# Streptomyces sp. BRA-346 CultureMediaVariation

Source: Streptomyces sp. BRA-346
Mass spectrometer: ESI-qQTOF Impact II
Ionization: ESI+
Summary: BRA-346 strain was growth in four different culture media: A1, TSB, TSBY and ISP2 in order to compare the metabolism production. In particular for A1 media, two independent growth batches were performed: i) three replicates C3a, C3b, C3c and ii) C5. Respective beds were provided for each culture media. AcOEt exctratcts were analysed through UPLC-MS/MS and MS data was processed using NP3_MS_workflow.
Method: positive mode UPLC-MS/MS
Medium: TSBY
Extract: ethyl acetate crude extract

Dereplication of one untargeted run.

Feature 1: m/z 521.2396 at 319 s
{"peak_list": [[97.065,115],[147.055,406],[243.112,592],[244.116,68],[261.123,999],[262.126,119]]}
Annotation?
The ion is C28H33N4O6+.
Assigned peaks: 261.123 = C14H17N2O3+; 243.112 = C14H15N2O2+; 147.055 = C8H7N2O+; 97.065 = C6H9O+

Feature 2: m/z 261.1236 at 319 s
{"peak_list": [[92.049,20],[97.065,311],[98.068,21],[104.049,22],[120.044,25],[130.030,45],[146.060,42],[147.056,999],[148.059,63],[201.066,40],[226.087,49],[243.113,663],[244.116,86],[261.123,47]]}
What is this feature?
The ion is C14H17N2O3+.
Assigned peaks: 261.123 = precursor; 243.113 = C14H15N2O2+ loss of H2O; 226.087 = C14H12NO2+ loss of H2O + NH3; 147.056 = C8H7N2O+; 146.060 = C9H8NO+; 97.065 = C6H9O+

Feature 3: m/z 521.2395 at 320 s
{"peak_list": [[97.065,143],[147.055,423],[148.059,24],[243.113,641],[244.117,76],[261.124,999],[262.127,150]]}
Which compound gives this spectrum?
The ion is C28H33N4O6+.
Assigned peaks: 261.124 = C14H17N2O3+; 243.113 = C14H15N2O2+; 147.055 = C8H7N2O+; 97.065 = C6H9O+

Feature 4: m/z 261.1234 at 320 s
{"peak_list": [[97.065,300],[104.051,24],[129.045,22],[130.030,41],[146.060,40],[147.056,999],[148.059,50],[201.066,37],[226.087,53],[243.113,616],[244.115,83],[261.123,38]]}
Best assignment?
The ion is C14H17N2O3+. Likely class: Diazanaphthalenes.
Assigned peaks: 261.123 = precursor; 243.113 = C14H15N2O2+ loss of H2O; 226.087 = C14H12NO2+ loss of H2O + NH3; 147.056 = C8H7N2O+; 97.065 = C6H9O+

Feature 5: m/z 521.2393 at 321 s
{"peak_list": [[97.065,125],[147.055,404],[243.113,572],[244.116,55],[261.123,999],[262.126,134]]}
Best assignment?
The ion is C28H33N4O6+.
Assigned peaks: 261.123 = C14H17N2O3+; 243.113 = C14H15N2O2+; 147.055 = C8H7N2O+; 97.065 = C6H9O+

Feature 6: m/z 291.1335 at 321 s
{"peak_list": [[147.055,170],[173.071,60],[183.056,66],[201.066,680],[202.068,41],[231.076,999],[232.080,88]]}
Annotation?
Ion C15H19N2O4+, likely [M+H]+ of C15H18N2O4; structure open.
Assigned peaks: 231.076 = C12H11N2O3+ loss of C3H8O; 201.066 = C11H9N2O2+ loss of C4H10O2; 173.071 = C10H9N2O+; 147.055 = C8H7N2O+

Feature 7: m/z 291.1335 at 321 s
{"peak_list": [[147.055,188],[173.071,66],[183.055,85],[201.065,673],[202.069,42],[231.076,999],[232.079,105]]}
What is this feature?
Ion C15H19N2O4+, likely [M+H]+ of C15H18N2O4; structure open.
Assigned peaks: 231.076 = C12H11N2O3+ loss of C3H8O; 201.065 = C11H9N2O2+ loss of C4H10O2; 173.071 = C10H9N2O+; 147.055 = C8H7N2O+

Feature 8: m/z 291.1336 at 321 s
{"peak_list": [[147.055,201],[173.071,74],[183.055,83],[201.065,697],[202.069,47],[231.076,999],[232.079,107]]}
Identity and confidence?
Ion C15H19N2O4+, likely [M+H]+ of C15H18N2O4; structure open.
Assigned peaks: 231.076 = C12H11N2O3+ loss of C3H8O; 201.065 = C11H9N2O2+ loss of C4H10O2; 173.071 = C10H9N2O+; 147.055 = C8H7N2O+

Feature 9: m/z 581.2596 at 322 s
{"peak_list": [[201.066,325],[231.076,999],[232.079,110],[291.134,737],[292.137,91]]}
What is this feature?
No annotation.

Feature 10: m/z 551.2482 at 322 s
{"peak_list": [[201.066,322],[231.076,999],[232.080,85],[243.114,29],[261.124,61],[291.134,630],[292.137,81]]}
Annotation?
Unassigned.

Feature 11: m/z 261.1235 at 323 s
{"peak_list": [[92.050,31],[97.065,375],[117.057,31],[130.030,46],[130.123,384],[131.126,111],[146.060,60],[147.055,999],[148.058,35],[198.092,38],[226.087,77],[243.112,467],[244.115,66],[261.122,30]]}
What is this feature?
The ion is C14H17N2O3+.
Assigned peaks: 261.122 = precursor; 243.112 = C14H15N2O2+ loss of H2O; 226.087 = C14H12NO2+ loss of H2O + NH3; 147.055 = C8H7N2O+; 146.060 = C9H8NO+; 97.065 = C6H9O+

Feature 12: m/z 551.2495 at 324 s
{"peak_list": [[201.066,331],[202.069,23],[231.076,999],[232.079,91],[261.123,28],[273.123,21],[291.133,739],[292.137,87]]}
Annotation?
Not annotated.

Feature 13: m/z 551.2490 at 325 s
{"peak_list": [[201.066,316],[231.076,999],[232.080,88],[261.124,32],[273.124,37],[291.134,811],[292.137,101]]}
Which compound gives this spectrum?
Not annotated.

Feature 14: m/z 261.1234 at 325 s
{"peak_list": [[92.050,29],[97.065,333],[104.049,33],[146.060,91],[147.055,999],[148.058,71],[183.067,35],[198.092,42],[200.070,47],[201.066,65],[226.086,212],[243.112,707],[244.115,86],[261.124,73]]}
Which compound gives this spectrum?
The ion is C14H17N2O3+. Likely class: Diazanaphthalenes.
Assigned peaks: 261.124 = precursor; 243.112 = C14H15N2O2+ loss of H2O; 226.086 = C14H12NO2+ loss of H2O + NH3; 201.066 = C11H9N2O2+ loss of C3H8O; 200.070 = C12H10NO2+ loss of C2H7NO; 198.092 = C13H12NO+ loss of CH5NO2; 147.055 = C8H7N2O+; 146.060 = C9H8NO+; 97.065 = C6H9O+

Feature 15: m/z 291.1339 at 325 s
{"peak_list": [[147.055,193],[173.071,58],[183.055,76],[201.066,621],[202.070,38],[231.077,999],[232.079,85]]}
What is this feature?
Ion C15H19N2O4+, likely [M+H]+ of C15H18N2O4; structure open.
Assigned peaks: 231.077 = C12H11N2O3+ loss of C3H8O; 201.066 = C11H9N2O2+ loss of C4H10O2; 173.071 = C10H9N2O+; 147.055 = C8H7N2O+

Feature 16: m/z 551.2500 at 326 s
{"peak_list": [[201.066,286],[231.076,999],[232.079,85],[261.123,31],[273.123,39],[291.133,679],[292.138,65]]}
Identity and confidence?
Unknown.

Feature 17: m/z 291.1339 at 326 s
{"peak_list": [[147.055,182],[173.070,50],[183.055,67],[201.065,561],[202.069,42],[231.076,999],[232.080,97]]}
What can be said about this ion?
Ion C15H19N2O4+, likely [M+H]+ of C15H18N2O4; structure open.
Assigned peaks: 231.076 = C12H11N2O3+ loss of C3H8O; 201.065 = C11H9N2O2+ loss of C4H10O2; 147.055 = C8H7N2O+

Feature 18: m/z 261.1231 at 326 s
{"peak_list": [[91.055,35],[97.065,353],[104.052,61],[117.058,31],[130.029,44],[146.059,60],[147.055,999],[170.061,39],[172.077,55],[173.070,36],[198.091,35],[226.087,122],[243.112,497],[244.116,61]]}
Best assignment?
The ion is C14H17N2O3+. Likely class: Diazanaphthalenes.
Assigned peaks: 243.112 = C14H15N2O2+ loss of H2O; 226.087 = C14H12NO2+ loss of H2O + NH3; 147.055 = C8H7N2O+; 146.059 = C9H8NO+; 97.065 = C6H9O+

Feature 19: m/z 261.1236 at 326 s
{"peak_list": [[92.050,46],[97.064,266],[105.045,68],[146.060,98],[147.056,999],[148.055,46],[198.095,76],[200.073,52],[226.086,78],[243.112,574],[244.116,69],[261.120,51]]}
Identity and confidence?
Ion C14H17N2O3+, likely [M+H]+ of C14H16N2O3; structure open.
Assigned peaks: 243.112 = C14H15N2O2+ loss of H2O; 226.086 = C14H12NO2+ loss of H2O + NH3; 147.056 = C8H7N2O+; 146.060 = C9H8NO+; 105.045 = C6H5N2+; 97.064 = C6H9O+; 92.050 = C6H6N+

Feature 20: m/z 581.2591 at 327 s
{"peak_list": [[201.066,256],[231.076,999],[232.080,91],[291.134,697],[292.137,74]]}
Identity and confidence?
Unknown.

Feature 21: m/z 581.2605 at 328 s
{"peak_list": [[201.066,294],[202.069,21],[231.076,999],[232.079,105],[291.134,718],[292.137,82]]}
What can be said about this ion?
Unassigned.

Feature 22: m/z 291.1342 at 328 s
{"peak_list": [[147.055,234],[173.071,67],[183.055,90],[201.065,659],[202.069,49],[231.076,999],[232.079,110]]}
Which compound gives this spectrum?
Ion C15H19N2O4+, likely [M+H]+ of C15H18N2O4; structure open.
Assigned peaks: 231.076 = C12H11N2O3+ loss of C3H8O; 201.065 = C11H9N2O2+ loss of C4H10O2; 173.071 = C10H9N2O+; 147.055 = C8H7N2O+

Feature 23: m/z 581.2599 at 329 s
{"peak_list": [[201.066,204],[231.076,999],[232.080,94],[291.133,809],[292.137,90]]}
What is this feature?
Not annotated.

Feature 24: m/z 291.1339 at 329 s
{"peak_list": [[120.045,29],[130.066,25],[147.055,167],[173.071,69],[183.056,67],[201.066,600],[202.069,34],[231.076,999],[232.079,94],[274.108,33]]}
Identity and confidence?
The ion is C15H19N2O4+.
Assigned peaks: 231.076 = C12H11N2O3+ loss of C3H8O; 201.066 = C11H9N2O2+ loss of C4H10O2; 173.071 = C10H9N2O+; 147.055 = C8H7N2O+

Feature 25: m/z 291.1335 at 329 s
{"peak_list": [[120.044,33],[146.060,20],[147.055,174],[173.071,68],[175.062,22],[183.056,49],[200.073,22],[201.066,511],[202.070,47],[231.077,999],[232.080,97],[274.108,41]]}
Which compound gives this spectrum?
The ion is C15H19N2O4+.
Assigned peaks: 274.108 = C15H16NO4+ loss of NH3; 231.077 = C12H11N2O3+ loss of C3H8O; 201.066 = C11H9N2O2+ loss of C4H10O2; 173.071 = C10H9N2O+; 147.055 = C8H7N2O+

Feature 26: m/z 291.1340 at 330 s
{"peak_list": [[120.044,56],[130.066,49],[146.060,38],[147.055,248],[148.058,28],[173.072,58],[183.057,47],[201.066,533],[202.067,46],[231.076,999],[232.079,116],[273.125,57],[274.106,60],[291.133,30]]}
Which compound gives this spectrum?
The ion is C15H19N2O4+.
Assigned peaks: 291.133 = precursor; 273.125 = C15H17N2O3+ loss of H2O; 231.076 = C12H11N2O3+ loss of C3H8O; 201.066 = C11H9N2O2+ loss of C4H10O2; 173.072 = C10H9N2O+; 147.055 = C8H7N2O+; 130.066 = C9H8N+; 120.044 = C7H6NO+

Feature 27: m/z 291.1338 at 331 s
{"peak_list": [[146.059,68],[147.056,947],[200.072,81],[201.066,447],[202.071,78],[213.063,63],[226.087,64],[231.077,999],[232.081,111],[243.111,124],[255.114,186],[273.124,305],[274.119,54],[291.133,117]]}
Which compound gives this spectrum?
The ion is C15H19N2O4+.
Assigned peaks: 291.133 = precursor; 273.124 = C15H17N2O3+ loss of H2O; 255.114 = C15H15N2O2+ loss of 2 H2O; 231.077 = C12H11N2O3+ loss of C3H8O; 226.087 = C14H12NO2+ loss of CH7NO2; 201.066 = C11H9N2O2+ loss of C4H10O2; 200.072 = C12H10NO2+ loss of C3H9NO2; 147.056 = C8H7N2O+

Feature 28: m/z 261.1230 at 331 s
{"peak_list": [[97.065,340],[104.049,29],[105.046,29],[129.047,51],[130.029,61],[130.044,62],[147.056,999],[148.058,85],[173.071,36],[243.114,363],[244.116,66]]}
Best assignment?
The ion is C14H17N2O3+.
Assigned peaks: 243.114 = C14H15N2O2+ loss of H2O; 147.056 = C8H7N2O+; 97.065 = C6H9O+

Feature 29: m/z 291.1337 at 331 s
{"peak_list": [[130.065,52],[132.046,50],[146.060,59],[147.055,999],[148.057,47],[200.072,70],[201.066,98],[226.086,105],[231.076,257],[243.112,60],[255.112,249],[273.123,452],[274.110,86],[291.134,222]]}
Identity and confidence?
The ion is C15H19N2O4+.
Assigned peaks: 291.134 = precursor; 273.123 = C15H17N2O3+ loss of H2O; 255.112 = C15H15N2O2+ loss of 2 H2O; 243.112 = C14H15N2O2+ loss of CH4O2; 231.076 = C12H11N2O3+ loss of C3H8O; 226.086 = C14H12NO2+ loss of CH7NO2; 201.066 = C11H9N2O2+ loss of C4H10O2; 147.055 = C8H7N2O+; 146.060 = C9H8NO+; 130.065 = C9H8N+

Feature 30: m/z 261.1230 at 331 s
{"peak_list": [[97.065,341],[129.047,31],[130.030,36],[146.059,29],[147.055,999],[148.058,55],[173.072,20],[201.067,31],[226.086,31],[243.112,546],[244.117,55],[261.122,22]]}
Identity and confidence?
The ion is C14H17N2O3+.
Assigned peaks: 261.122 = precursor; 243.112 = C14H15N2O2+ loss of H2O; 147.055 = C8H7N2O+; 97.065 = C6H9O+

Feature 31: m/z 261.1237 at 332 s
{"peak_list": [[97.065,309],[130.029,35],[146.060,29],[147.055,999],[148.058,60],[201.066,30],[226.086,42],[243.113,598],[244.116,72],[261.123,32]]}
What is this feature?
The ion is C14H17N2O3+.
Assigned peaks: 261.123 = precursor; 243.113 = C14H15N2O2+ loss of H2O; 226.086 = C14H12NO2+ loss of H2O + NH3; 147.055 = C8H7N2O+; 97.065 = C6H9O+

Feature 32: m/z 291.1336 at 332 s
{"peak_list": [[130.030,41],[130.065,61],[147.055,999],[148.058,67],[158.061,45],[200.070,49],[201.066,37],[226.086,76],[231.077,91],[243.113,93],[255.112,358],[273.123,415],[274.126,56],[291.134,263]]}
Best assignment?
The ion is C15H19N2O4+.
Assigned peaks: 291.134 = precursor; 273.123 = C15H17N2O3+ loss of H2O; 255.112 = C15H15N2O2+ loss of 2 H2O; 243.113 = C14H15N2O2+ loss of CH4O2; 231.077 = C12H11N2O3+ loss of C3H8O; 226.086 = C14H12NO2+ loss of CH7NO2; 200.070 = C12H10NO2+ loss of C3H9NO2; 147.055 = C8H7N2O+; 130.065 = C9H8N+

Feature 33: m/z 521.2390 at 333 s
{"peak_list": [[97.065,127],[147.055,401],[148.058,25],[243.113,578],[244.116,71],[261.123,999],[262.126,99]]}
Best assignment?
The ion is C28H33N4O6+.
Assigned peaks: 261.123 = C14H17N2O3+; 243.113 = C14H15N2O2+; 147.055 = C8H7N2O+; 97.065 = C6H9O+
